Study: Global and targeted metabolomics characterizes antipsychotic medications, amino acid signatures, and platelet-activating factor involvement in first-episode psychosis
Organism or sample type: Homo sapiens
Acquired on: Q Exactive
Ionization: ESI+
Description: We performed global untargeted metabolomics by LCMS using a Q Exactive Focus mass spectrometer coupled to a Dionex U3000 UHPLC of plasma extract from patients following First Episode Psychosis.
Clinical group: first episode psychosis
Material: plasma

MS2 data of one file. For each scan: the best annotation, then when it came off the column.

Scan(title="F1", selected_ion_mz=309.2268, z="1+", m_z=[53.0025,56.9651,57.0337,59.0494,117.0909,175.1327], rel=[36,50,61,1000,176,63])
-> Likely formula C15H32O6 ([M+H]+, ion C15H33O6+). Confidence 0.99. RT 7.1 min.
Possible structures for C15H32O6 [M+H]+ (probability): PPG (5), CC(O)COC(C)COC(C)COC(C)COC(C)CO, p=0.28; CC(O)COCC(C)OC(C)COCC(C)OC(C)CO, p=0.08; CC(O)COC(C)COCC(C)OCC(C)OCC(C)O, p=0.04; OCCCOCCCOCCCOCCCOCCCO, p=0.03; something else, p=0.57
Peaks: 175.1327 = C9H19O3+ (C6H14O3 lost); 117.0909 = C6H13O2+ (C9H20O4 lost); 59.0494 = C3H7O+; 57.0337 = C3H5O+

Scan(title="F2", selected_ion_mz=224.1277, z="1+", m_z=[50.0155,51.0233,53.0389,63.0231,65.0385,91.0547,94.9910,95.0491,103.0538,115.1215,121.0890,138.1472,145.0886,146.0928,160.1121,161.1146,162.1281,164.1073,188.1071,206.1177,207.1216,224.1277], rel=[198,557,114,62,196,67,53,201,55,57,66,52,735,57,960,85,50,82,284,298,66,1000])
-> Composition C12H18NO3+; not identified further. Confidence 0.99. RT 3.4 min.
Peaks: 224.1277 = C12H18NO3+ precursor; 206.1177 = C12H16NO2+ (H2O lost); 188.1071 = C12H14NO+ (2 H2O lost); 164.1073 = C10H14NO+ (C2H4O2 lost); 162.1281 = C11H16N+ (CH2O3 lost); 160.1121 = C11H14N+ (CH2O2 + H2O lost); 145.0886 = C10H11N+•; 103.0538 = C8H7+ (C4H11NO3 lost); 95.0491 = C6H7O+ (C6H11NO2 lost); 91.0547 = C7H7+ (C5H11NO3 lost); 65.0385 = C5H5+ (C7H13NO3 lost); 63.0231 = C5H3+ (C7H15NO3 lost); 53.0389 = C4H5+ (C8H13NO3 lost); 51.0233 = C4H3+ (C8H15NO3 lost); 50.0155 = C4H2+•

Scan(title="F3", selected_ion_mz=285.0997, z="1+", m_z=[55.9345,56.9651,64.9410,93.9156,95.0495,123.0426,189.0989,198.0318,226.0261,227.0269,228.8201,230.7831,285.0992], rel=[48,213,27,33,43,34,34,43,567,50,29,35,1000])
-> Composition C14H18KN2O2+; not identified further. Another ion of the same compound would help confirm this. Confidence 0.90. RT 5.0 min.
Peaks: 285.0992 = C14H18KN2O2+ precursor; 226.0261 = C11H9KNO2+ (C3H9N lost); 198.0318 = C10H9KNO+ (C4H9NO lost); 95.0495 = C6H7O+ (C8H11KN2O lost)

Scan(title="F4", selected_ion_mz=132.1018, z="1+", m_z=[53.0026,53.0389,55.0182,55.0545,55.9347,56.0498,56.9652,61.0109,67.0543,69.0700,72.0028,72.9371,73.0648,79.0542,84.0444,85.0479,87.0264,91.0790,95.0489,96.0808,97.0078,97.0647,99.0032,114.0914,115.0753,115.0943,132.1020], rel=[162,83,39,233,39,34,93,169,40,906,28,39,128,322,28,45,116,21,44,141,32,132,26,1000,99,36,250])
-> C6H13NO2, [M+H]+: Aminocaproic acid or an isomer (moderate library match). NCCCCCC(=O)O. RT 1.7 min.
Peaks: 132.1020 = C6H14NO2+ precursor; 115.0753 = C6H11O2+ (NH3 lost); 114.0914 = C6H12NO+ (H2O lost); 97.0647 = C6H9O+ (H2O + NH3 lost); 96.0808 = C6H10N+ (2 H2O lost); 79.0542 = C6H7+ (2 H2O + NH3 lost); 73.0648 = C4H9O+ (C2H5NO lost); 69.0700 = C5H9+ (CH5NO2 lost); 67.0543 = C5H7+ (CH7NO2 lost); 55.0545 = C4H7+ (C2H7NO2 lost); 55.0182 = C3H3O+ (C3H11NO lost)

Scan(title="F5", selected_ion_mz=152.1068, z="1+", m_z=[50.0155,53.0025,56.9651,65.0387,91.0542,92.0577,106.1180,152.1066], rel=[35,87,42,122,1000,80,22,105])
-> Composition C9H14NO+; not identified further. Confidence 1.00. RT 4.3 min.
Peaks: 152.1066 = C9H14NO+ precursor; 91.0542 = C7H7+ (C2H7NO lost); 65.0387 = C5H5+ (C4H9NO lost); 53.0025 = C3HO+ (C6H13N lost)

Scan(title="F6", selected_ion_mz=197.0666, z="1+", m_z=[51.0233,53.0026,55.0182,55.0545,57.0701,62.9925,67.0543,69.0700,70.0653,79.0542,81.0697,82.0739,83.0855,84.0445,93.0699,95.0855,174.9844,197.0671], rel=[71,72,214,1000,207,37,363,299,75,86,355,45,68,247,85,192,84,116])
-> Ion formula probably C7H9N4O3+. Confidence 0.59. RT 4.1 min.
Peaks: 197.0671 = C7H9N4O3+ precursor; 84.0445 = C4H6NO+ (C3H3N3O2 lost); 70.0653 = C4H8N+ (C3HN3O3 lost); 69.0700 = C5H9+ (C2N4O3 lost); 67.0543 = C5H7+ (C2H2N4O3 lost); 57.0701 = C4H9+ (C3N4O3 lost); 55.0545 = C4H7+ (C3H2N4O3 lost); 55.0182 = C3H3O+ (C4H6N4O2 lost); 53.0026 = C3HO+ (C4H8N4O2 lost); 51.0233 = C4H3+ (C3H6N4O3 lost)

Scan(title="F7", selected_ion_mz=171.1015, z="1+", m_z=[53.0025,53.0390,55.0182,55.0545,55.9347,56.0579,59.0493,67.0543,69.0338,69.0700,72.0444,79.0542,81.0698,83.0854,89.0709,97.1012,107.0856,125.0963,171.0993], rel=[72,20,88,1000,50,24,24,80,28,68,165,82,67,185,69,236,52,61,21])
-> Composition C9H15O3+; not identified further. Confidence 1.00. RT 6.9 min.
Peaks: 125.0963 = C8H13O+ (CH2O2 lost); 107.0856 = C8H11+ (CH2O2 + H2O lost); 97.1012 = C7H13+ (C2H2O3 lost); 83.0854 = C6H11+ (C3H4O3 lost); 81.0698 = C6H9+ (C3H6O3 lost); 79.0542 = C6H7+ (C3H8O3 lost); 69.0700 = C5H9+ (C4H6O3 lost); 67.0543 = C5H7+ (C4H8O3 lost); 55.0545 = C4H7+ (C5H8O3 lost); 55.0182 = C3H3O+ (C6H12O2 lost); 53.0025 = C3HO+ (C6H14O2 lost)

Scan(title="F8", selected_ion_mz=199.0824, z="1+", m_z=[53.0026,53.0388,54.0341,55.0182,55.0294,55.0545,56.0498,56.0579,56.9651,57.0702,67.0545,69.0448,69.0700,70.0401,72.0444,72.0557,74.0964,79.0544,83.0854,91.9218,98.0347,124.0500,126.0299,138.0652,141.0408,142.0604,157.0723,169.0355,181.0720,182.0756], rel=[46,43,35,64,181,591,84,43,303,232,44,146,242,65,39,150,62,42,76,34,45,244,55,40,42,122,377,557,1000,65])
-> Likely formula C7H10N4O3 ([M+H]+, ion C7H11N4O3+). Confidence 0.99. RT 1.7 min.
Possible structures for C7H10N4O3 [M+H]+ (probability): 5-Acetylamino-6-amino-3-methyluracil, CC(=O)Nc1c(N)[nH]c(=O)n(C)c1=O, p=0.22; 6-amino-5[N-methylformylamino]-1-methyluracil, CC(=O)Nc1c(O)nc(=O)n(C)c1N, p=0.05; something else, p=0.73
Peaks: 181.0720 = C7H9N4O2+ (H2O lost); 169.0355 = C5H5N4O3+ (C2H6 lost); 157.0723 = C5H9N4O2+ (C2H2O lost); 142.0604 = C5H8N3O2+ (C2H3NO lost); 141.0408 = C4H5N4O2+ (C3H6O lost); 126.0299 = C4H4N3O2+ (C3H7NO lost); 124.0500 = C5H6N3O+ (C2H5NO2 lost); 98.0347 = C3H4N3O+ (C4H7NO2 lost); 69.0700 = C5H9+ (C2H2N4O3 lost); 69.0448 = C3H5N2+ (C4H6N2O3 lost); 67.0545 = C5H7+ (C2H4N4O3 lost); 57.0702 = C4H9+ (C3H2N4O3 lost); 56.0498 = C3H6N+ (C4H5N3O3 lost); 55.0545 = C4H7+ (C3H4N4O3 lost); 55.0294 = C2H3N2+ (C5H8N2O3 lost); 55.0182 = C3H3O+ (C4H8N4O2 lost); 53.0388 = C4H5+ (C3H6N4O3 lost); 53.0026 = C3HO+ (C4H10N4O2 lost)

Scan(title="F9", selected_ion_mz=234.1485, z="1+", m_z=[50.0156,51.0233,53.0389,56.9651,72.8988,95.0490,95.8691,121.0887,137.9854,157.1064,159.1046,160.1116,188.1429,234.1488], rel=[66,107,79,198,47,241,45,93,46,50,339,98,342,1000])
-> Composition C14H20NO2+; not identified further. Confidence 0.99. RT 4.9 min.
Peaks: 234.1488 = C14H20NO2+ precursor; 188.1429 = C13H18N+ (CH2O2 lost); 160.1116 = C11H14N+ (C3H6O2 lost); 159.1046 = C11H13N+•; 121.0887 = C8H11N+•; 95.0490 = C6H7O+ (C8H13NO lost); 53.0389 = C4H5+ (C10H15NO2 lost); 51.0233 = C4H3+ (C10H17NO2 lost); 50.0156 = C4H2+•

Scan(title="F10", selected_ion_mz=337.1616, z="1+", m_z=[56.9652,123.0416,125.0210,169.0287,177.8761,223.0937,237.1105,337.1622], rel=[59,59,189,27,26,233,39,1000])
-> Likely formula C16H26O6 ([M+Na]+, ion C16H26NaO6+). Confidence 0.98. RT 7.5 min.
Peaks: 337.1622 = C16H26NaO6+ precursor; 237.1105 = C11H18NaO4+ (C5H8O2 lost); 223.0937 = C10H16NaO4+ (C6H10O2 lost); 125.0210 = C4H6NaO3+; 123.0416 = C5H8NaO2+

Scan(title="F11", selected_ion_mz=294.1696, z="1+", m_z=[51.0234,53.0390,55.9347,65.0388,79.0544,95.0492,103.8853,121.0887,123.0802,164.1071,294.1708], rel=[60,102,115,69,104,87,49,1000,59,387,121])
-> Ion formula probably C16H24NO4+. Confidence 0.73. RT 6.9 min.
Peaks: 294.1708 = C16H24NO4+ precursor; 164.1071 = C10H14NO+ (C6H10O3 lost); 123.0802 = C8H11O+ (C8H13NO3 lost); 121.0887 = C8H11N+•; 95.0492 = C6H7O+ (C10H17NO3 lost); 79.0544 = C6H7+; 65.0388 = C5H5+; 53.0390 = C4H5+; 51.0234 = C4H3+

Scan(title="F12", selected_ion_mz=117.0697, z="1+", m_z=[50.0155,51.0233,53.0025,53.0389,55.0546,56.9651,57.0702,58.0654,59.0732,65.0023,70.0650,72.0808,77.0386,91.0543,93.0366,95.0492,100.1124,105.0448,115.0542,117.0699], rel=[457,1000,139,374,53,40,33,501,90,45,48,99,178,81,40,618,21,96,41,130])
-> Composition C9H9+; not identified further. Confidence 0.97. RT 6.8 min.
Peaks: 117.0699 = C9H9+ precursor; 91.0543 = C7H7+ (C2H2 lost); 77.0386 = C6H5+ (C3H4 lost); 53.0389 = C4H5+ (C5H4 lost); 51.0233 = C4H3+ (C5H6 lost); 50.0155 = C4H2+•

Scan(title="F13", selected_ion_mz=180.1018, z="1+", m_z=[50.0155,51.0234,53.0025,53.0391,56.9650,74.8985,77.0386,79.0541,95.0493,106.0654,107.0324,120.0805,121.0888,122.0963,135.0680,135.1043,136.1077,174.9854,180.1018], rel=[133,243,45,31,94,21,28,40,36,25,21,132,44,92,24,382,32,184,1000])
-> Composition C10H14NO2+; not identified further. Confidence 1.00. RT 2.0 min.
Possible structures for C10H14NO2 [M]+ (probability): 2-(2,4,6-trimethylpyridin-1-ium-1-yl)acetic acid, Cc1cc(C)[n+](CC(=O)O)c(C)c1, p=0.39; something else, p=0.61
Peaks: 180.1018 = C10H14NO2+ precursor; 135.1043 = C9H13N+•; 122.0963 = C8H12N+ (C2H2O2 lost); 121.0888 = C8H11N+•; 120.0805 = C8H10N+ (C2H4O2 lost); 106.0654 = C7H8N+ (C3H6O2 lost); 95.0493 = C6H7O+ (C4H7NO lost); 79.0541 = C6H7+ (C4H7NO2 lost); 77.0386 = C6H5+ (C4H9NO2 lost); 53.0391 = C4H5+ (C6H9NO2 lost); 53.0025 = C3HO+ (C7H13NO lost); 51.0234 = C4H3+ (C6H11NO2 lost); 50.0155 = C4H2+•

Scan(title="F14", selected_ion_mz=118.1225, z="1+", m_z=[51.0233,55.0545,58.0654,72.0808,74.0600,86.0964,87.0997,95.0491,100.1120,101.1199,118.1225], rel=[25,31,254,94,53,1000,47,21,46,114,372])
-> Composition C6H16NO+; not identified further. Confidence 1.00. RT 1.9 min.
Peaks: 118.1225 = C6H16NO+ precursor; 100.1120 = C6H14N+ (H2O lost); 86.0964 = C5H12N+ (CH4O lost); 74.0600 = C3H8NO+ (C3H8 lost); 72.0808 = C4H10N+ (C2H6O lost); 58.0654 = C3H8N+ (C3H8O lost)

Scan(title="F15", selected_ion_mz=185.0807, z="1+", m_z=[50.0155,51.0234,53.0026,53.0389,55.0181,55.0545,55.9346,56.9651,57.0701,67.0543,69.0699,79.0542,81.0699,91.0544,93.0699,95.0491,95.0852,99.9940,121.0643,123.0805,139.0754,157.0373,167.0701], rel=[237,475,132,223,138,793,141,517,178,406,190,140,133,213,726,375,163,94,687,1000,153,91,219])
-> Likely formula C9H12O4 ([M+H]+, ion C9H13O4+). Confidence 0.89. RT 5.3 min.
Peaks: 167.0701 = C9H11O3+ (H2O lost); 139.0754 = C8H11O2+ (CH2O2 lost); 123.0805 = C8H11O+ (CH2O3 lost); 121.0643 = C8H9O+ (CH2O2 + H2O lost); 95.0852 = C7H11+ (C2H2O4 lost); 95.0491 = C6H7O+ (C3H6O3 lost); 93.0699 = C7H9+ (C2H4O4 lost); 91.0544 = C7H7+ (C2H6O4 lost); 81.0699 = C6H9+ (C3H4O4 lost); 79.0542 = C6H7+ (C3H6O4 lost); 69.0699 = C5H9+ (C4H4O4 lost); 67.0543 = C5H7+ (C4H6O4 lost); 57.0701 = C4H9+ (C5H4O4 lost); 55.0545 = C4H7+ (C5H6O4 lost); 55.0181 = C3H3O+ (C6H10O3 lost); 53.0389 = C4H5+ (C5H8O4 lost); 53.0026 = C3HO+ (C6H12O3 lost); 51.0234 = C4H3+ (C5H10O4 lost); 50.0155 = C4H2+•

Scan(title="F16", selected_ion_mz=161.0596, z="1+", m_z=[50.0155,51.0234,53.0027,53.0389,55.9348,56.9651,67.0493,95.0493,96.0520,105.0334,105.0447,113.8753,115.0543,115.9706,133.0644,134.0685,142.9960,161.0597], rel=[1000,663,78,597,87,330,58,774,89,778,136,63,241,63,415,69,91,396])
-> Composition C10H9O2+; not identified further. Confidence 1.00. RT 7.2 min.
Peaks: 161.0597 = C10H9O2+ precursor; 133.0644 = C9H9O+ (CO lost); 115.0543 = C9H7+ (CH2O2 lost); 105.0334 = C7H5O+ (C3H4O lost); 95.0493 = C6H7O+ (C4H2O lost); 53.0389 = C4H5+ (C6H4O2 lost); 53.0027 = C3HO+ (C7H8O lost); 51.0234 = C4H3+ (C6H6O2 lost); 50.0155 = C4H2+•

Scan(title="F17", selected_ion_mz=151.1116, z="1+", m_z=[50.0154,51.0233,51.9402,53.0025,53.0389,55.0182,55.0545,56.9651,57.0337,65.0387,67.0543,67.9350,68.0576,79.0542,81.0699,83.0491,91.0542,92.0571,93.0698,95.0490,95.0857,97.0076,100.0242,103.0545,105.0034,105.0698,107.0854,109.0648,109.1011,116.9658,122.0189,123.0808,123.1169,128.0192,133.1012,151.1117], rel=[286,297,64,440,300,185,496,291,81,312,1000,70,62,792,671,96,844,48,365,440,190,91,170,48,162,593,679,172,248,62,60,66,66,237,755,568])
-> Likely formula C10H14O ([M+H]+, ion C10H15O+). Confidence 0.84. RT 8.3 min.
Peaks: 151.1117 = C10H15O+ precursor; 133.1012 = C10H13+ (H2O lost); 123.1169 = C9H15+ (CO lost); 123.0808 = C8H11O+ (C2H4 lost); 109.1011 = C8H13+ (C2H2O lost); 109.0648 = C7H9O+ (C3H6 lost); 107.0854 = C8H11+ (C2H4O lost); 105.0698 = C8H9+ (C2H6O lost); 103.0545 = C8H7+ (C2H8O lost); 95.0857 = C7H11+ (C3H4O lost); 95.0490 = C6H7O+ (C4H8 lost); 93.0698 = C7H9+ (C3H6O lost); 91.0542 = C7H7+ (C3H8O lost); 83.0491 = C5H7O+ (C5H8 lost); 81.0699 = C6H9+ (C4H6O lost); 79.0542 = C6H7+ (C4H8O lost); 67.0543 = C5H7+ (C5H8O lost); 65.0387 = C5H5+ (C5H10O lost); 57.0337 = C3H5O+ (C7H10 lost); 55.0545 = C4H7+ (C6H8O lost); 55.0182 = C3H3O+ (C7H12 lost); 53.0389 = C4H5+ (C6H10O lost); 53.0025 = C3HO+ (C7H14 lost); 51.0233 = C4H3+ (C6H12O lost); 50.0154 = C4H2+•

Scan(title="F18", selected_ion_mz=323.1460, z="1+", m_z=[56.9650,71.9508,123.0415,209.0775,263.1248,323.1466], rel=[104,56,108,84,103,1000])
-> Composition C15H24NaO6+; not identified further. Confidence 0.95. RT 8.0 min.
Peaks: 323.1466 = C15H24NaO6+ precursor; 263.1248 = C13H20NaO4+ (C2H4O2 lost); 209.0775 = C9H14NaO4+ (C6H10O2 lost); 123.0415 = C5H8NaO2+
